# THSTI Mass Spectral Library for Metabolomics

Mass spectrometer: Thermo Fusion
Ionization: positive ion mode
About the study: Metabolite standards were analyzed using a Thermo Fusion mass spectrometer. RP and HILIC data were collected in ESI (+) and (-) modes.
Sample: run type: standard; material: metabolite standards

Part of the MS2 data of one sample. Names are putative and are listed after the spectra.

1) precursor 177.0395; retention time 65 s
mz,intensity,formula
95.013,100,C5H3O2+
85.029,21,C4H5O2+
90.948,11,
111.008,11,C5H3O3+
129.019,7,C5H5O4+
97.029,7,C5H5O2+
108.959,7,
130.980,5,
113.024,3,C5H5O3+
2) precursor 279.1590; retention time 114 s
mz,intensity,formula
149.023,100,C8H5O3+
219.058,6,
135.909,4,
128.130,3,
161.970,3,
3) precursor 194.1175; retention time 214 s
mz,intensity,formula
135.044,100,C8H7O2+
107.050,33,C7H7O+
131.988,9,
118.943,6,
152.977,6,
141.110,6,
55.918,6,
4) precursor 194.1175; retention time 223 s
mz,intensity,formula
135.044,100,C8H7O2+
107.049,22,C7H7O+
194.119,4,C11H16NO2+ (precursor)
184.996,3,
5) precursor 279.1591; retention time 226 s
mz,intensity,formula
149.023,100,C8H5O3+
219.058,6,
76.101,4,
145.984,4,
144.049,3,
197.110,3,
101.091,3,
6) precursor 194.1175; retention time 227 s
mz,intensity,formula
135.044,100,C8H7O2+
107.049,23,C7H7O+
84.960,4,
7) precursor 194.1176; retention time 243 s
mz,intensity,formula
135.044,100,C8H7O2+
107.050,23,C7H7O+
95.050,4,
128.983,3,
8) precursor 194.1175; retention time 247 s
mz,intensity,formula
135.044,100,C8H7O2+
107.050,18,C7H7O+
84.960,4,
9) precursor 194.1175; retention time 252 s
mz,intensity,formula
135.044,100,C8H7O2+
107.050,17,C7H7O+
84.960,13,
130.912,4,
114.943,3,
132.916,3,
10) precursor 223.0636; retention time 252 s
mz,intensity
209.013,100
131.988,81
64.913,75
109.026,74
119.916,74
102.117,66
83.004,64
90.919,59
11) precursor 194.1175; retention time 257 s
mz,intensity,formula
135.044,100,C8H7O2+
107.050,19,C7H7O+
90.948,6,
68.961,6,
173.942,5,
12) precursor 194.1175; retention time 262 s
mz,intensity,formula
135.044,100,C8H7O2+
107.050,15,C7H7O+
131.988,8,
111.940,6,
105.051,6,
141.143,6,
106.083,6,
75.067,5,
13) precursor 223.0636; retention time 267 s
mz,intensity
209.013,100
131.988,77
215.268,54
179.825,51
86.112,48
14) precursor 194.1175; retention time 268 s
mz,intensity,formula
135.044,100,C8H7O2+
107.050,20,C7H7O+
84.960,8,
155.943,7,
118.009,7,
131.988,7,
165.817,7,
15) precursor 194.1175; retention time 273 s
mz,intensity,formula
135.044,100,C8H7O2+
107.050,15,C7H7O+
56.978,7,
157.857,7,
159.162,6,
105.110,6,
98.899,6,
191.881,6,
16) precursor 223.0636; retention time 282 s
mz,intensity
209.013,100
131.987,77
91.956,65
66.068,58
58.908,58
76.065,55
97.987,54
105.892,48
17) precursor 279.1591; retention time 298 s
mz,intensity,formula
149.023,100,C8H5O3+
224.113,3,
57.998,3,
106.911,3,
208.841,3,
18) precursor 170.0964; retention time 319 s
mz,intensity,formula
93.058,100,C6H7N+•
92.050,46,C6H6N+
170.096,44,C12H12N+ (precursor)
85.993,7,
116.087,6,
80.952,6,
19) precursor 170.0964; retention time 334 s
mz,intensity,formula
93.057,100,C6H7N+•
92.050,41,C6H6N+
170.098,31,C12H12N+ (precursor)
60.990,6,
20) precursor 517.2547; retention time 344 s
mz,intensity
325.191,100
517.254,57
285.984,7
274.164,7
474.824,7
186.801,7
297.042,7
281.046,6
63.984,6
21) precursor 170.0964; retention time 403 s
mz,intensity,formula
93.058,100,C6H7N+•
92.050,39,C6H6N+
170.098,35,C12H12N+ (precursor)
84.960,9,
98.890,7,
54.009,6,
53.012,5,
22) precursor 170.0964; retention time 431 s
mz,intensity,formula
93.058,100,C6H7N+•
92.050,45,C6H6N+
170.097,44,C12H12N+ (precursor)
84.960,12,
162.169,6,
92.073,6,
92.080,6,
23) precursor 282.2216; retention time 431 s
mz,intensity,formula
282.222,100,C20H28N+ (precursor)
134.097,35,C9H12N+
210.129,8,C15H16N+
114.962,7,
211.136,7,C15H17N+•
277.871,6,
124.066,5,
24) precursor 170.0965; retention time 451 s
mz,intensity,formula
93.058,100,C6H7N+•
92.050,58,C6H6N+
170.098,40,C12H12N+ (precursor)
152.063,9,
50.968,8,
84.960,7,
25) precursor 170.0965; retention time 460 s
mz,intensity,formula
93.058,100,C6H7N+•
92.050,55,C6H6N+
170.098,40,C12H12N+ (precursor)
84.010,7,
152.111,6,
73.082,6,
66.021,5,

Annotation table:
1 (177.0395): Level 3: C6H8O6 | [M+H]+ | Ascorbic acid or isomer | O=C1OC(C(O)CO)C(O)=C1O The spectrum does not separate it from OCC(O)c1oc(O)c(O)c1O. Compound class: Dihydrofurans.
2 (279.1590): C16H23O4+; most likely C16H22O4 as [M+H]+. No structure assigned. Class: Benzene and substituted derivatives.
Candidates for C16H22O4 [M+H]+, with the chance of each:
- Dibutyl phthalate, CCCCOC(=O)c1ccccc1C(=O)OCCCC: 0.30
- Diisobutyl phthalate, CC(C)COC(=O)c1ccccc1C(=O)OCC(C)C: 0.07
- Octyl hydrogen phthalate, CCCCCCCCOC(=O)c1ccccc1C(=O)O: 0.05
- something else: 0.58
3 (194.1175): Composition C11H16NO2+; not identified further.
4 (194.1175): Composition C11H16NO2+; not identified further. (p = 0.98)
5 (279.1591): C16H23O4+; most likely C16H22O4 as [M+H]+. No structure assigned. Class: Benzene and substituted derivatives. (p = 0.96).
Candidates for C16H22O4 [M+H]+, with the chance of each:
- Diisobutyl phthalate, CC(C)COC(=O)c1ccccc1C(=O)OCC(C)C: 0.30
- Dibutyl phthalate, CCCCOC(=O)c1ccccc1C(=O)OCCCC: 0.06
- Octyl hydrogen phthalate, CCCCCCCCOC(=O)c1ccccc1C(=O)O: 0.06
- something else: 0.58
6 (194.1175): Composition C11H16NO2+; not identified further. (p = 0.99)
7 (194.1176): Composition C11H16NO2+; not identified further. (p = 1.00).
Candidates, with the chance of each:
- (4-carboxyphenyl)methyl-trimethylazanium, C[N+](C)(C)Cc1ccc(C(=O)O)cc1 as [M]+: 0.14
- 2-phenyl-2-(trimethylazaniumyl)acetate, C[N+](C)(C)C(C(=O)[O-])c1ccccc1 as [M+H]+: 0.03
- C[N+](C)(C)CC(=O)c1ccc(O)cc1 as [M]+ (in silico): 0.03
- something else: 0.80
8 (194.1175): Composition C11H16NO2+; not identified further.
9 (194.1175): Composition C11H16NO2+; not identified further.
10 (223.0636): Unknown.
11 (194.1175): Composition C11H16NO2+; not identified further. (p = 0.99)
12 (194.1175): Composition C11H16NO2+; not identified further. (p = 0.98)
13 (223.0636): Not annotated.
14 (194.1175): Composition C11H16NO2+; not identified further.
15 (194.1175): Composition C11H16NO2+; not identified further.
16 (223.0636): No confident match or formula.
17 (279.1591): C16H23O4+; most likely C16H22O4 as [M+H]+. No structure assigned. Class: Benzene and substituted derivatives. (p = 0.96).
Candidates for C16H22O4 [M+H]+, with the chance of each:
- Dibutyl phthalate, CCCCOC(=O)c1ccccc1C(=O)OCCCC: 0.35
- Diisobutyl phthalate, CC(C)COC(=O)c1ccccc1C(=O)OCC(C)C: 0.07
- Octyl hydrogen phthalate, CCCCCCCCOC(=O)c1ccccc1C(=O)O: 0.06
- something else: 0.52
18 (170.0964): Composition C12H12N+; not identified further. Class: Benzene and substituted derivatives.
19 (170.0964): Composition C12H12N+; not identified further. (p = 1.00)
20 (517.2547): No annotation.
21 (170.0964): Composition C12H12N+; not identified further. Class: Benzene and substituted derivatives.
22 (170.0964): Composition C12H12N+; not identified further. Class: Benzene and substituted derivatives. (p = 1.00)
23 (282.2216): Composition C20H28N+; not identified further. (p = 1.00).
Candidates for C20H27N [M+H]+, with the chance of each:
- N-phenyl-4-(2,4,4-trimethylpentan-2-yl)aniline, CC(C)(C)CC(C)(C)c1ccc(Nc2ccccc2)cc1: 0.17
- something else: 0.83
24 (170.0965): Composition C12H12N+; not identified further. Class: Benzene and substituted derivatives.
25 (170.0965): Composition C12H12N+; not identified further. Class: Benzene and substituted derivatives.
